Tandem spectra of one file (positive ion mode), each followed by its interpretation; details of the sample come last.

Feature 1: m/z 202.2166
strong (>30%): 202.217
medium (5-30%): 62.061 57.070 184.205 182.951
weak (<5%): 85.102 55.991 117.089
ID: C12H28NO+; most likely C12H27NO as [M+H]+. No structure assigned. It comes off at 341 s.
Peak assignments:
- 202.217 = C12H28NO+ precursor
- 85.102 = C6H13+
- 62.061 = C2H8NO+
- 57.070 = C4H9+

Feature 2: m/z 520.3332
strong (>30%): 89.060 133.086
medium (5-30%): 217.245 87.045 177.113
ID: Formula C22H46O12, ion [M+NH4]+. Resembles undecaethylene glycol (OCCOCCOCCOCCOCCOCCOCCOCCOCCOCCOCCO) but not peak for peak; possibly an isomer. It comes off at 210 s.
Peak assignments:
- 177.113 = C8H17O4+
- 133.086 = C6H13O3+
- 89.060 = C4H9O2+
- 87.045 = C4H7O2+

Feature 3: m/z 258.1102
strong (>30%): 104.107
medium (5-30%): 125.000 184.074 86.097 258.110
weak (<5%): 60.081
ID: [M]+ of Glycero-3-phosphocholine (C8H21NO6P); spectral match. C[N+](C)(C)CCOP(=O)(O)OCC(O)CO. It comes off at 42 s.
Peak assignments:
- 258.110 = C8H21NO6P+ precursor
- 184.074 = C5H15NO4P+
- 125.000 = C2H6O4P+
- 104.107 = C5H14NO+
- 86.097 = C5H12N+
- 60.081 = C3H10N+

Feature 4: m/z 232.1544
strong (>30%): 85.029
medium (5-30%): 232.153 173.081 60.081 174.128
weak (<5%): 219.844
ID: Level 3: CAR 4:0 | C11H21NO4 | [M+H]+. It comes off at 40 s.
Peak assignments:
- 232.153 = C11H22NO4+ precursor
- 173.081 = C8H13O4+
- 85.029 = C4H5O2+
- 60.081 = C3H10N+

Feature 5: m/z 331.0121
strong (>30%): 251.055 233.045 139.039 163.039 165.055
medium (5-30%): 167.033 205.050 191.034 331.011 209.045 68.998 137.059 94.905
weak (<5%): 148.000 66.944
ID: C12H11O9S+; most likely C12H10O9S as [M+H]+. No structure assigned. It comes off at 60 s.
Peak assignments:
- 331.011 = C12H11O9S+ precursor
- 251.055 = C12H11O6+
- 233.045 = C12H9O5+
- 209.045 = C10H9O5+
- 205.050 = C11H9O4+
- 191.034 = C10H7O4+
- 167.033 = C8H7O4+
- 165.055 = C9H9O3+
- 163.039 = C9H7O3+
- 139.039 = C7H7O3+
- 137.059 = C8H9O2+
- 68.998 = C3HO2+
Candidates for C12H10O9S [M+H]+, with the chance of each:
- O=S(=O)(O)Oc1cc(O)c(-c2c(O)cc(O)cc2O)c(O)c1 (41%)
- O=S(=O)(O)Oc1cc(O)cc(O)c1-c1c(O)cc(O)cc1O (in silico) (8%)
- none of these (51%)

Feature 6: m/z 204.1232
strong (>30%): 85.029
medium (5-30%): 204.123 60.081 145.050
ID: Composition C9H18NO4+; not identified further. Likely class: Carboxylic acids and derivatives. It comes off at 39 s.
Peak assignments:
- 204.123 = C9H18NO4+ precursor
- 145.050 = C6H9O4+
- 85.029 = C4H5O2+
- 60.081 = C3H10N+

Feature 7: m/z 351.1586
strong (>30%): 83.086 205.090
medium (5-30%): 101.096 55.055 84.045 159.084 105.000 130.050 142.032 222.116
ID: C14H27N2O6S+; most likely C14H26N2O6S as [M+H]+. No structure assigned. It comes off at 162 s.
Peak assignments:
- 222.116 = C9H20NO3S+
- 205.090 = C9H17O3S+
- 159.084 = C8H15OS+
- 142.032 = C6H8NOS+
- 130.050 = C5H8NO3+
- 105.000 = C3H5O2S+
- 101.096 = C6H13O+
- 84.045 = C4H6NO+
- 83.086 = C6H11+
- 55.055 = C4H7+

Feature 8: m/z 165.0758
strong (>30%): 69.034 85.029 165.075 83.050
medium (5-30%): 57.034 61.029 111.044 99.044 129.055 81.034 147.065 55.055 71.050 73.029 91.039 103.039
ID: Composition C6H13O5+; not identified further. Likely class: Organooxygen compounds. It comes off at 38 s.
Peak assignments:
- 165.075 = C6H13O5+ precursor
- 147.065 = C6H11O4+
- 129.055 = C6H9O3+
- 111.044 = C6H7O2+
- 103.039 = C4H7O3+
- 99.044 = C5H7O2+
- 91.039 = C3H7O3+
- 85.029 = C4H5O2+
- 83.050 = C5H7O+
- 81.034 = C5H5O+
- 73.029 = C3H5O2+
- 71.050 = C4H7O+
- 69.034 = C4H5O+
- 61.029 = C2H5O2+
- 57.034 = C3H5O+
- 55.055 = C4H7+

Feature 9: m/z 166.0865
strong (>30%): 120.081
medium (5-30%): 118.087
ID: Phenylalanine, NC(Cc1ccccc1)C(=O)O; C9H11NO2, [M+H]+. No standard was run. Likely class: Carboxylic acids and derivatives. It comes off at 61 s.
Peak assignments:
- 120.081 = C8H10N+ phenylalanine immonium
Candidates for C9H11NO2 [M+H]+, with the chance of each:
- Phenylalanine, NC(Cc1ccccc1)C(=O)O (91%)
- none of these (9%)

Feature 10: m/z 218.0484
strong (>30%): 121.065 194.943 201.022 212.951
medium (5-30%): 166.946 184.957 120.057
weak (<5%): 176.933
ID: Composition C8H12NO4S+; not identified further. It comes off at 59 s.
Peak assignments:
- 201.022 = C8H9O4S+
- 121.065 = C8H9O+

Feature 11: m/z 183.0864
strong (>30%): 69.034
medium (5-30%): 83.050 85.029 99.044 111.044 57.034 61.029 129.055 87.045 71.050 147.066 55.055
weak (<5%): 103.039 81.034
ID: Formula C6H14O6, ion [M+H]+. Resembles Mannitol (OCC(O)C(O)C(O)C(O)CO) but not peak for peak; possibly an isomer. It comes off at 38 s.
Peak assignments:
- 147.066 = C6H11O4+
- 129.055 = C6H9O3+
- 111.044 = C6H7O2+
- 103.039 = C4H7O3+
- 99.044 = C5H7O2+
- 87.045 = C4H7O2+
- 85.029 = C4H5O2+
- 83.050 = C5H7O+
- 81.034 = C5H5O+
- 71.050 = C4H7O+
- 69.034 = C4H5O+
- 61.029 = C2H5O2+
- 57.034 = C3H5O+
- 55.055 = C4H7+

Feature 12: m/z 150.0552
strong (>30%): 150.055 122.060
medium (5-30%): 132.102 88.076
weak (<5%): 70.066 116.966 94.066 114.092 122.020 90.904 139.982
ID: Composition C8H8NO2+; not identified further. It comes off at 56 s.
Peak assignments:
- 150.055 = C8H8NO2+ precursor
- 122.060 = C7H8NO+
- 94.066 = C6H8N+
Candidates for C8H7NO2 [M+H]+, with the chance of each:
- 3H-indole-2,3-diol, OC1=Nc2ccccc2C1O (23%)
- 5-Hydroxyoxindole, O=C1Cc2cc(O)ccc2N1 (7%)
- 2H-1,4-Benzoxazin-3(4H)-one, O=C1COc2ccccc2N1 (3%)
- none of these (67%)

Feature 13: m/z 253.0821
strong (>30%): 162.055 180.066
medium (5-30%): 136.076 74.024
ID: C11H13N2O5+; most likely C11H12N2O5 as [M+H]+. No structure assigned. It comes off at 53 s.
Peak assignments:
- 180.066 = C9H10NO3+
- 162.055 = C9H8NO2+
- 136.076 = C8H10NO+
- 74.024 = C2H4NO2+
Candidates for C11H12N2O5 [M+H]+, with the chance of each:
- 5-Hydroxy-N-formylkynurenine, NC(CC(=O)c1cc(O)ccc1NC=O)C(=O)O (22%)
- none of these (78%)

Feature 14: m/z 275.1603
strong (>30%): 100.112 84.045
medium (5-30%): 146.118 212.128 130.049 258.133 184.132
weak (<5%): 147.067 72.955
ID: C12H23N2O5+; most likely C12H22N2O5 as [M+H]+. No structure assigned. It comes off at 158 s.
Peak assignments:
- 146.118 = C7H16NO2+
- 130.049 = C5H8NO3+
- 100.112 = C6H14N+
- 84.045 = C4H6NO+
Candidates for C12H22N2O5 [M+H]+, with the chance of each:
- CCCCCC(NC(=O)CCC(N)C(=O)O)C(=O)O (in silico) (11%)
- none of these (89%)

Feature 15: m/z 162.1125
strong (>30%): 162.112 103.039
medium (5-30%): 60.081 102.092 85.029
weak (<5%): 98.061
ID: Composition C7H16NO3+; not identified further. It comes off at 36 s.
Peak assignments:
- 162.112 = C7H16NO3+ precursor
- 103.039 = C4H7O3+
- 102.092 = C5H12NO+
- 98.061 = C5H8NO+
- 85.029 = C4H5O2+
- 60.081 = C3H10N+

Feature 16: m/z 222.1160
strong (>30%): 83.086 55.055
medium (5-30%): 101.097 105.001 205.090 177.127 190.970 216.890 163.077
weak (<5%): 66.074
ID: Composition C9H20NO3S+; not identified further. It comes off at 113 s.
Peak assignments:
- 205.090 = C9H17O3S+
- 105.001 = C3H5O2S+
- 101.097 = C6H13O+
- 83.086 = C6H11+
- 55.055 = C4H7+

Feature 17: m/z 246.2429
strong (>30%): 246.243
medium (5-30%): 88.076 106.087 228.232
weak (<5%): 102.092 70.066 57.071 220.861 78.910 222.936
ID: Composition C14H32NO2+; not identified further. It comes off at 340 s.
Peak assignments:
- 246.243 = C14H32NO2+ precursor
- 228.232 = C14H30NO+
- 57.071 = C4H9+

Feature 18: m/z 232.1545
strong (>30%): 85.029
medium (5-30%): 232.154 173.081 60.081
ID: C11H22NO4, seen as [M]+: CAR 4:0. It comes off at 75 s.
Peak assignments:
- 232.154 = C11H22NO4+ precursor
- 173.081 = C8H13O4+
- 85.029 = C4H5O2+
- 60.081 = C3H10N+

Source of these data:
Source given for the study: environmental samples
Acquired on: Q Exactive HF
Preparation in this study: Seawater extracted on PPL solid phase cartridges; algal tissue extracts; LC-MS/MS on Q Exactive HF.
Setting: kelp forest site 2
Material: algal tissue extract
Project: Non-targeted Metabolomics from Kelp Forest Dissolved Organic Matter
